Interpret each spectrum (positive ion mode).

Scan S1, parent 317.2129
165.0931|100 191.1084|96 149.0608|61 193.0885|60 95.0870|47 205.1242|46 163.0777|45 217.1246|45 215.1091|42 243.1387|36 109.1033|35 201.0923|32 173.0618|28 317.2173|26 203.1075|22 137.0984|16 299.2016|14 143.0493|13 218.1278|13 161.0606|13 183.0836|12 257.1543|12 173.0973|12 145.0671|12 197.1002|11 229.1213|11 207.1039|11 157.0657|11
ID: Likely formula C20H28O3 ([M+H]+, ion C20H29O3+). Class: Prenol lipids. It comes off at 461 s.
Peak assignments: 95.0870 = C7H11+; 109.1033 = C8H13+; 137.0984 = C9H13O+; 143.0493 = C10H7O+; 145.0671 = C10H9O+; 149.0608 = C9H9O2+; 157.0657 = C11H9O+; 161.0606 = C10H9O2+; 163.0777 = C10H11O2+; 165.0931 = C10H13O2+; 173.0618 = C11H9O2+; 173.0973 = C12H13O+; 191.1084 = C12H15O2+; 193.0885 = C11H13O3+; 201.0923 = C13H13O2+; 203.1075 = C13H15O2+; 205.1242 = C13H17O2+; 207.1039 = C12H15O3+; 215.1091 = C14H15O2+; 217.1246 = C14H17O2+; 243.1387 = C16H19O2+; 257.1543 = C17H21O2+; 299.2016 = C20H27O2+; 317.2173 = C20H29O3+ (precursor)
Possible structures for C20H28O3 [M+H]+ (probability): 11-Hydroxysugiol, CC(C)c1cc2c(c(O)c1O)C1(C)CCCC(C)(C)C1CC2=O (11%); CC(C)c1cc2c(c(O)c1O)C1(C)CCCC(C)(C)C1C(=O)C2 (5%); 20-deoxocarnosol, CC(C)c1cc2c(c(O)c1O)C13CCCC(C)(C)C1CC2OC3 (5%); CC(C)c1cc2c(c(O)c1O)CCC1C(C)(C)CC(=O)CC21C (5%); Rosmaridiphenol, CC(C)c1cc2c(c(O)c1O)C(=O)C1CCCC(C)(C)C1CC2 (4%); not listed (70%)

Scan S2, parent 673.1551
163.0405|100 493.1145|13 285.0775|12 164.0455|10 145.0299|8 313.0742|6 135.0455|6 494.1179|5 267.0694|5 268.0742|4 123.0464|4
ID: Likely formula C35H28O14 ([M+H]+, ion C35H29O14+). It comes off at 311 s.
Peak assignments: 135.0455 = C8H7O2+; 145.0299 = C9H5O2+; 163.0405 = C9H7O3+; 267.0694 = C16H11O4+; 285.0775 = C16H13O5+; 313.0742 = C17H13O6+
Possible structures for C35H28O14 [M+H]+ (probability): O=C(C=Cc1ccc(O)c(O)c1)OC(Cc1ccc(O)c2c1C(C(=O)OC=Cc1ccc(O)c(O)c1)C(c1ccc(O)c(O)c1)O2)C(=O)O (in silico) (11%); not listed (89%)

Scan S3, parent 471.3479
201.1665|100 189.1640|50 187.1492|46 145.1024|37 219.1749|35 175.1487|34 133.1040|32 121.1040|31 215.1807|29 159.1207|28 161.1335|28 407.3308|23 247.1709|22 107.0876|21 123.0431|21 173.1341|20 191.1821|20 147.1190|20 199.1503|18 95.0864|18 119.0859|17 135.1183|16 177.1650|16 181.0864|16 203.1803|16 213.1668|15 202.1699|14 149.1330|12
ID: Likely formula C30H46O4 ([M+H]+, ion C30H47O4+). Class: Prenol lipids. It comes off at 381 s.
Peak assignments: 95.0864 = C7H11+; 107.0876 = C8H11+; 119.0859 = C9H11+; 121.1040 = C9H13+; 133.1040 = C10H13+; 135.1183 = C10H15+; 145.1024 = C11H13+; 147.1190 = C11H15+; 149.1330 = C11H17+; 161.1335 = C12H17+; 173.1341 = C13H17+; 175.1487 = C13H19+; 177.1650 = C13H21+; 181.0864 = C10H13O3+; 187.1492 = C14H19+; 189.1640 = C14H21+; 191.1821 = C14H23+; 199.1503 = C15H19+; 201.1665 = C15H21+; 203.1803 = C15H23+; 213.1668 = C16H21+; 215.1807 = C16H23+; 219.1749 = C15H23O+; 247.1709 = C16H23O2+; 407.3308 = C29H43O+
Possible structures (probability): CC1(C)CCC2(C(=O)O)CCC3(C)C(=CCC4C5(C)CCC(=O)C(C)(CO)C5CCC43C)C2C1 as [M+H]+ (8%); C=C(C)C1CCC2(C(=O)O)CCC3(C)C(CCC4C5(C)CCC(=O)C(C)(C)C5C(O)CC43C)C12 as [M+H]+ (7%); Asiatic Acid, CC1CCC2(C(=O)O)CCC3(C)C(=CCC4C5(C)CC(O)C(O)C(C)(CO)C5CCC43C)C2C1C as [M+H-H2O]+ (3%); not listed (82%)

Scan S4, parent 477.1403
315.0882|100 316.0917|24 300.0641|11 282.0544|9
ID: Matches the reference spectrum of cirsimarin. Formula C23H24O11, ion [M+H]+, structure COc1cc2oc(-c3ccc(OC4OC(CO)C(O)C(O)C4O)cc3)cc(=O)c2c(O)c1OC. Regioisomers cannot be ruled out by MS2. Class: Phenylpropanoids and polyketides > Flavonoids. It comes off at 269 s.
Peak assignments: 315.0882 = C17H15O6+

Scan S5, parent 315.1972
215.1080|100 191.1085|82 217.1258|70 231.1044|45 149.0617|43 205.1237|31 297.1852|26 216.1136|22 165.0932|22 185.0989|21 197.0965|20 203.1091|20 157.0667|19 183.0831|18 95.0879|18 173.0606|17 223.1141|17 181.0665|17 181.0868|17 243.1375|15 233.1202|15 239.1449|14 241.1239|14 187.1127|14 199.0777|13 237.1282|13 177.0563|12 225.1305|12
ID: Ion formula C20H27O3+; adduct and structure open. It comes off at 422 s.
Peak assignments: 95.0879 = C7H11+; 149.0617 = C9H9O2+; 157.0667 = C11H9O+; 165.0932 = C10H13O2+; 173.0606 = C11H9O2+; 177.0563 = C10H9O3+; 181.0868 = C10H13O3+; 183.0831 = C13H11O+; 185.0989 = C13H13O+; 187.1127 = C13H15O+; 191.1085 = C12H15O2+; 197.0965 = C14H13O+; 199.0777 = C13H11O2+; 203.1091 = C13H15O2+; 205.1237 = C13H17O2+; 215.1080 = C14H15O2+; 217.1258 = C14H17O2+; 225.1305 = C16H17O+; 231.1044 = C14H15O3+; 233.1202 = C14H17O3+; 237.1282 = C17H17O+; 239.1449 = C17H19O+; 241.1239 = C16H17O2+; 297.1852 = C20H25O2+

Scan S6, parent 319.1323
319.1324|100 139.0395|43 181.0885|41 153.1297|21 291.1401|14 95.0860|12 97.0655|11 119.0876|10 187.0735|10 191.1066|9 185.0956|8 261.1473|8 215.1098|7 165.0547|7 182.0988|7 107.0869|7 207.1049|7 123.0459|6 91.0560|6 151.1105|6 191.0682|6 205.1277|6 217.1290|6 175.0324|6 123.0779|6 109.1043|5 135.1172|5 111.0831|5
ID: Ion formula C19H20NaO3+; adduct and structure open. Another ion of the same compound would help confirm this. It comes off at 383 s.
Peak assignments: 91.0560 = C7H7+; 97.0655 = C6H9O+; 107.0869 = C8H11+; 109.1043 = C8H13+; 111.0831 = C7H11O+; 119.0876 = C9H11+; 123.0779 = C6H12NaO+; 181.0885 = C10H13O3+; 185.0956 = C11H14NaO+; 187.0735 = C10H12NaO2+; 191.0682 = C9H12NaO3+; 207.1049 = C12H15O3+; 215.1098 = C14H15O2+; 291.1401 = C18H20NaO2+; 319.1324 = C19H20NaO3+ (precursor)

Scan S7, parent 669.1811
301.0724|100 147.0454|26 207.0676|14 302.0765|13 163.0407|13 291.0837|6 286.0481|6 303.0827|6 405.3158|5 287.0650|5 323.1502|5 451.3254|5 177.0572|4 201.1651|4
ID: Likely formula C33H32O15 ([M+H]+, ion C33H33O15+). Class: Flavonoids. It comes off at 274 s.
Peak assignments: 147.0454 = C9H7O2+; 163.0407 = C9H7O3+; 177.0572 = C10H9O3+; 201.1651 = C15H21+; 207.0676 = C11H11O4+; 287.0650 = C8H15O11+; 301.0724 = C16H13O6+
Possible structures for C33H32O15 [M+H]+ (probability): COc1cc(-c2cc(=O)c3c(O)cc(OC4OC(COC(=O)C=Cc5cc(OC)c(O)c(OC)c5)C(O)C(O)C4O)cc3o2)ccc1O (in silico) (15%); COc1cc(C=CC(=O)OCC2OC(Oc3cc4oc(-c5ccc(O)cc5)cc(=O)c4c(O)c3OC)C(O)C(O)C2O)cc(OC)c1O (7%); not listed (78%)

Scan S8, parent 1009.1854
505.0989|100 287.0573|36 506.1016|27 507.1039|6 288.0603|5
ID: Ion formula C46H41O26+; adduct and structure open. Class: Flavonoids. It comes off at 273 s.
Peak assignments: 287.0573 = C15H11O6+

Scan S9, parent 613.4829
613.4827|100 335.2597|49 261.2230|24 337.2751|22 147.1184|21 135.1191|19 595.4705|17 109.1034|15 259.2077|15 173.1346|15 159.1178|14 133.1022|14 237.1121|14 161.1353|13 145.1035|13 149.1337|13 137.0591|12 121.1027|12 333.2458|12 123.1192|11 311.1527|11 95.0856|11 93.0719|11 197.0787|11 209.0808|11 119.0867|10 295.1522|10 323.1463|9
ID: Likely formula C39H64O5 ([M+H]+, ion C39H65O5+). Class: Glycerolipids. It comes off at 569 s.
Peak assignments: 93.0719 = C7H9+; 95.0856 = C7H11+; 109.1034 = C8H13+; 119.0867 = C9H11+; 121.1027 = C9H13+; 123.1192 = C9H15+; 133.1022 = C10H13+; 135.1191 = C10H15+; 145.1035 = C11H13+; 147.1184 = C11H15+; 149.1337 = C11H17+; 159.1178 = C12H15+; 161.1353 = C12H17+; 173.1346 = C13H17+; 237.1121 = C13H17O4+; 259.2077 = C18H27O+; 261.2230 = C18H29O+; 333.2458 = C21H33O3+; 335.2597 = C21H35O3+; 337.2751 = C21H37O3+; 613.4827 = C39H65O5+ (precursor)

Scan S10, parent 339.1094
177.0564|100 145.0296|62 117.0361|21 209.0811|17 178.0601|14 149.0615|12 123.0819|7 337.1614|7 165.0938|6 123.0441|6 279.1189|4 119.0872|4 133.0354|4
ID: Ion formula C16H19O8+; adduct and structure open. Class: Cinnamic acids and derivatives. It comes off at 270 s.
Peak assignments: 117.0361 = C8H5O+; 119.0872 = C9H11+; 123.0819 = C8H11O+; 145.0296 = C9H5O2+; 149.0615 = C9H9O2+; 165.0938 = C10H13O2+; 177.0564 = C10H9O3+

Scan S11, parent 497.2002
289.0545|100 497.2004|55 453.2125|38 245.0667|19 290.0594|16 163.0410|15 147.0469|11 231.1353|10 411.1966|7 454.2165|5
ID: Likely formula C22H34O11 ([M+Na]+, ion C22H34NaO11+). It comes off at 241 s.
Peak assignments: 147.0469 = C9H7O2+; 163.0410 = C9H7O3+; 289.0545 = C9H14NaO9+; 453.2125 = C21H34NaO9+; 497.2004 = C22H34NaO11+ (precursor)

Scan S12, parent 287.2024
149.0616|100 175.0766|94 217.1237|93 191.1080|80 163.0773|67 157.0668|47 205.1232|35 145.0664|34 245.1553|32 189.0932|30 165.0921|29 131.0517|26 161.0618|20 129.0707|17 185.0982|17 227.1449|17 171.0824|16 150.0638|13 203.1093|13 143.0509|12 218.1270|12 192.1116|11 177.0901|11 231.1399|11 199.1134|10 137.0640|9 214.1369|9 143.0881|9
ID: Ion formula C19H27O2+; adduct and structure open. Class: Prenol lipids. It comes off at 423 s.
Peak assignments: 129.0707 = C10H9+; 131.0517 = C9H7O+; 143.0509 = C10H7O+; 143.0881 = C11H11+; 145.0664 = C10H9O+; 149.0616 = C9H9O2+; 157.0668 = C11H9O+; 161.0618 = C10H9O2+; 163.0773 = C10H11O2+; 165.0921 = C10H13O2+; 171.0824 = C12H11O+; 175.0766 = C11H11O2+; 185.0982 = C13H13O+; 189.0932 = C12H13O2+; 191.1080 = C12H15O2+; 199.1134 = C14H15O+; 203.1093 = C13H15O2+; 205.1232 = C13H17O2+; 217.1237 = C14H17O2+; 227.1449 = C16H19O+; 231.1399 = C15H19O2+; 245.1553 = C16H21O2+

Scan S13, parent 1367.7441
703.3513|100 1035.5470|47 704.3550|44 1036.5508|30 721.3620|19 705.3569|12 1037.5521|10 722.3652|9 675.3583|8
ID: No annotation. It comes off at 427 s.

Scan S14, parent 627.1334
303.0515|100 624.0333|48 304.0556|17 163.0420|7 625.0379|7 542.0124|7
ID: Ion formula C30H27O15+; adduct and structure open. Class: Flavonoids. It comes off at 239 s.
Peak assignments: 163.0420 = C9H7O3+; 303.0515 = C15H11O7+

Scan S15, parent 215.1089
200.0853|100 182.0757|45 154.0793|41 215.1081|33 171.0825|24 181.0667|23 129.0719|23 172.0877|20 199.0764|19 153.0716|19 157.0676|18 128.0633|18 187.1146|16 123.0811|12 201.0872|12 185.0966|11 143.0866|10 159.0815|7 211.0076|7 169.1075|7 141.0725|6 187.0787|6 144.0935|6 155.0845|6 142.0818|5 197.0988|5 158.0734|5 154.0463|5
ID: Ion formula C14H15O2+; adduct and structure open. It comes off at 399 s.
Peak assignments: 123.0811 = C8H11O+; 129.0719 = C10H9+; 141.0725 = C11H9+; 143.0866 = C11H11+; 153.0716 = C12H9+; 157.0676 = C11H9O+; 159.0815 = C11H11O+; 171.0825 = C12H11O+; 181.0667 = C13H9O+; 185.0966 = C13H13O+; 187.0787 = C12H11O2+; 187.1146 = C13H15O+; 197.0988 = C14H13O+; 199.0764 = C13H11O2+; 215.1081 = C14H15O2+ (precursor)

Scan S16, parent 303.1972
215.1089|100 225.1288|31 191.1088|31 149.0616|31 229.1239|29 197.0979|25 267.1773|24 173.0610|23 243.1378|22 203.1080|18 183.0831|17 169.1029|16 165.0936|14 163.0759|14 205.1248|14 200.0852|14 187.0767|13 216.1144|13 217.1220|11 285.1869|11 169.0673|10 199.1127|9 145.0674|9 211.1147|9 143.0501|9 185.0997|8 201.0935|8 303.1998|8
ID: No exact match. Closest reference: carnosol, CC(C)c1cc2c(c(O)c1O)C13CCCC(C)(C)C1CC2OC3=O ([M+H]+ 331.1904), shifted by -27.9949 (-CO). (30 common, 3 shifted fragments) That gives C19H26O3 ([M+H]+). The formula is firmer than the structure. It comes off at 397 s.
Peak assignments: 143.0501 = C10H7O+; 145.0674 = C10H9O+; 149.0616 = C9H9O2+; 163.0759 = C10H11O2+; 165.0936 = C10H13O2+; 169.1029 = C13H13+; 173.0610 = C11H9O2+; 187.0767 = C12H11O2+; 191.1088 = C12H15O2+; 199.1127 = C14H15O+; 201.0935 = C13H13O2+; 203.1080 = C13H15O2+; 205.1248 = C13H17O2+; 215.1089 = C14H15O2+; 225.1288 = C16H17O+; 229.1239 = C15H17O2+; 243.1378 = C16H19O2+; 267.1773 = C19H23O+; 285.1869 = C19H25O2+; 303.1998 = C19H27O3+ (precursor)

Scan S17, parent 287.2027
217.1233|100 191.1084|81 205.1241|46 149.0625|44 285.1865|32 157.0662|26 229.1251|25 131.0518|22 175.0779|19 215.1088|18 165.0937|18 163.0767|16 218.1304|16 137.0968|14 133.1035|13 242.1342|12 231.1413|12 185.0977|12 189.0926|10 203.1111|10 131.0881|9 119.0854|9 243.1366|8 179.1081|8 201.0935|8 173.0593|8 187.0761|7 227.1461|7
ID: Ion formula C19H27O2+; adduct and structure open. It comes off at 474 s.
Peak assignments: 119.0854 = C9H11+; 131.0518 = C9H7O+; 131.0881 = C10H11+; 133.1035 = C10H13+; 137.0968 = C9H13O+; 149.0625 = C9H9O2+; 157.0662 = C11H9O+; 163.0767 = C10H11O2+; 165.0937 = C10H13O2+; 175.0779 = C11H11O2+; 179.1081 = C11H15O2+; 185.0977 = C13H13O+; 187.0761 = C12H11O2+; 189.0926 = C12H13O2+; 191.1084 = C12H15O2+; 201.0935 = C13H13O2+; 203.1111 = C13H15O2+; 205.1241 = C13H17O2+; 215.1088 = C14H15O2+; 217.1233 = C14H17O2+; 227.1461 = C16H19O+; 229.1251 = C15H17O2+; 231.1413 = C15H19O2+

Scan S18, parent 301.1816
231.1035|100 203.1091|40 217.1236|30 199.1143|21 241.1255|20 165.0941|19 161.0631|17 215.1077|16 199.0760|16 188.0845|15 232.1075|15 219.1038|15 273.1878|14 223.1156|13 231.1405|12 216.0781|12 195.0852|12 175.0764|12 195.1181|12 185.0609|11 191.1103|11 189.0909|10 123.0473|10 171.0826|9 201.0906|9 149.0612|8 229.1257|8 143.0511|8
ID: Ion formula C19H25O3+; adduct and structure open. It comes off at 331 s.
Peak assignments: 143.0511 = C10H7O+; 149.0612 = C9H9O2+; 161.0631 = C10H9O2+; 165.0941 = C10H13O2+; 171.0826 = C12H11O+; 175.0764 = C11H11O2+; 185.0609 = C12H9O2+; 189.0909 = C12H13O2+; 191.1103 = C12H15O2+; 195.1181 = C15H15+; 199.0760 = C13H11O2+; 199.1143 = C14H15O+; 203.1091 = C13H15O2+; 215.1077 = C14H15O2+; 217.1236 = C14H17O2+; 219.1038 = C13H15O3+; 223.1156 = C16H15O+; 229.1257 = C15H17O2+; 231.1035 = C14H15O3+; 231.1405 = C15H19O2+; 241.1255 = C16H17O2+; 273.1878 = C18H25O2+

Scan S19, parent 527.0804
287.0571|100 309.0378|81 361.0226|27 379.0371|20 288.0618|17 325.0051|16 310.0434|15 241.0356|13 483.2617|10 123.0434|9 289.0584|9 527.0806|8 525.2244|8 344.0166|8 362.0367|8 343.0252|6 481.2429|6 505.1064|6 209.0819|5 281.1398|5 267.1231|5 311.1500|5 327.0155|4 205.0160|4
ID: Likely formula C23H20O13 ([M+Na]+, ion C23H20NaO13+). Class: Flavonoids. It comes off at 274 s.
Peak assignments: 309.0378 = C15H10NaO6+; 379.0371 = C16H11O11+; 527.0806 = C23H20NaO13+ (precursor)

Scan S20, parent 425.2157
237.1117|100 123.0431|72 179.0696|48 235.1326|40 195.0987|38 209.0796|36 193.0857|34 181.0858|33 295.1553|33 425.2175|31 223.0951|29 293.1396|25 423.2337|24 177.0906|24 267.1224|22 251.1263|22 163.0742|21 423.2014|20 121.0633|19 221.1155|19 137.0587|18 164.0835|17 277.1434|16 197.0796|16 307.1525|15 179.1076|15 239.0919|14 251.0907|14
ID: Likely formula C20H34O8 ([M+Na]+, ion C20H34NaO8+). It comes off at 777 s.
Peak assignments: 121.0633 = C6H10NaO+; 137.0587 = C6H10NaO2+; 163.0742 = C8H12NaO2+; 177.0906 = C9H14NaO2+; 179.0696 = C8H12NaO3+; 181.0858 = C8H14NaO3+; 193.0857 = C9H14NaO3+; 197.0796 = C8H14NaO4+; 221.1155 = C11H18NaO3+; 223.0951 = C10H16NaO4+; 235.1326 = C12H20NaO3+; 237.1117 = C11H18NaO4+; 251.0907 = C11H16NaO5+; 251.1263 = C12H20NaO4+; 267.1224 = C12H20NaO5+; 277.1434 = C14H22NaO4+; 293.1396 = C14H22NaO5+; 307.1525 = C15H24NaO5+; 425.2175 = C20H34NaO8+ (precursor)

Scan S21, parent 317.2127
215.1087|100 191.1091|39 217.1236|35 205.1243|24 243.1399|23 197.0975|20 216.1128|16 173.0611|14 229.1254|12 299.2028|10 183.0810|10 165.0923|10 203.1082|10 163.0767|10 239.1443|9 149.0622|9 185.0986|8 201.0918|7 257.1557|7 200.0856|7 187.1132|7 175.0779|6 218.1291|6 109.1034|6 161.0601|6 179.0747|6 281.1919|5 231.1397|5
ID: Ion formula C20H29O3+; adduct and structure open. Class: Prenol lipids. It comes off at 412 s.
Peak assignments: 109.1034 = C8H13+; 149.0622 = C9H9O2+; 161.0601 = C10H9O2+; 163.0767 = C10H11O2+; 165.0923 = C10H13O2+; 173.0611 = C11H9O2+; 175.0779 = C11H11O2+; 185.0986 = C13H13O+; 187.1132 = C13H15O+; 191.1091 = C12H15O2+; 201.0918 = C13H13O2+; 203.1082 = C13H15O2+; 205.1243 = C13H17O2+; 215.1087 = C14H15O2+; 217.1236 = C14H17O2+; 229.1254 = C15H17O2+; 231.1397 = C15H19O2+; 239.1443 = C17H19O+; 243.1399 = C16H19O2+; 257.1557 = C17H21O2+; 281.1919 = C20H25O+; 299.2028 = C20H27O2+

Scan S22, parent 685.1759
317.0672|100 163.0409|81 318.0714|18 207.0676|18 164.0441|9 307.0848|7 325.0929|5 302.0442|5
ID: Ion formula C33H33O16+; adduct and structure open. Class: Flavonoids. It comes off at 261 s.
Peak assignments: 163.0409 = C9H7O3+; 207.0676 = C11H11O4+; 307.0848 = C15H15O7+; 317.0672 = C16H13O7+

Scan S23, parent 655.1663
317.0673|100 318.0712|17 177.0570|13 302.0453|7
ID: Ion formula C32H31O15+; adduct and structure open. Class: Flavonoids. It comes off at 268 s.
Peak assignments: 177.0570 = C10H9O3+; 317.0673 = C16H13O7+

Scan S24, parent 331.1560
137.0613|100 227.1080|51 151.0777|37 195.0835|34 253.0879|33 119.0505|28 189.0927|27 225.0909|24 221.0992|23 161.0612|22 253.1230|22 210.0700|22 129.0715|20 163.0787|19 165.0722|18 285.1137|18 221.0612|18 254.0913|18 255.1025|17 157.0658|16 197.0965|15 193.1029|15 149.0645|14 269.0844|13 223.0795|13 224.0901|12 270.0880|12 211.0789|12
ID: Ion formula C19H23O5+; adduct and structure open. It comes off at 228 s.
Peak assignments: 119.0505 = C8H7O+; 129.0715 = C10H9+; 137.0613 = C8H9O2+; 151.0777 = C9H11O2+; 157.0658 = C11H9O+; 161.0612 = C10H9O2+; 163.0787 = C10H11O2+; 165.0722 = C13H9+; 189.0927 = C12H13O2+; 193.1029 = C15H13+; 195.0835 = C14H11O+; 197.0965 = C14H13O+; 211.0789 = C14H11O2+; 221.0992 = C16H13O+; 225.0909 = C15H13O2+; 227.1080 = C15H15O2+; 253.0879 = C16H13O3+; 253.1230 = C17H17O2+; 255.1025 = C16H15O3+; 269.0844 = C16H13O4+; 285.1137 = C17H17O4+

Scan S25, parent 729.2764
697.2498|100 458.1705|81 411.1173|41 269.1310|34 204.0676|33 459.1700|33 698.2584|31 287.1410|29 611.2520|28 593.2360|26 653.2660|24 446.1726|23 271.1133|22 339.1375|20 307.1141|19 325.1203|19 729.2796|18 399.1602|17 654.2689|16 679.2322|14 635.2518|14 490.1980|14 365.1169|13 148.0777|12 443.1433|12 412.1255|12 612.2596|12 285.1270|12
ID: [M+H]+ of C38H40N4O11. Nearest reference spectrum Sao-PxB, C=CC1=C(C)C(=Cc2[nH]c(C3c4[nH]c(Cc5[nH]c(C=O)c(C)c5CCOC(=O)CC(=O)O)c(C)c4C(=O)C3C(=O)OC)c(CCC(=O)O)c2C)NC1=O; the fit is partial, so an isomer is as likely. It comes off at 334 s.
Peak assignments: 148.0777 = C9H10NO+; 204.0676 = C11H10NO3+; 269.1310 = C16H17N2O2+; 285.1270 = C16H17N2O3+; 458.1705 = C20H28NO11+; 653.2660 = C36H37N4O8+; 729.2796 = C38H41N4O11+ (precursor)

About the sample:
Source given for the study: food metagenome
Mass spectrometer: maXis
Extract: ethanol
Method: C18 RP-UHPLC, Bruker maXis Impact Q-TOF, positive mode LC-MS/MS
Material: food and beverage
Study: Global Foodomics dataset 3500
Accession: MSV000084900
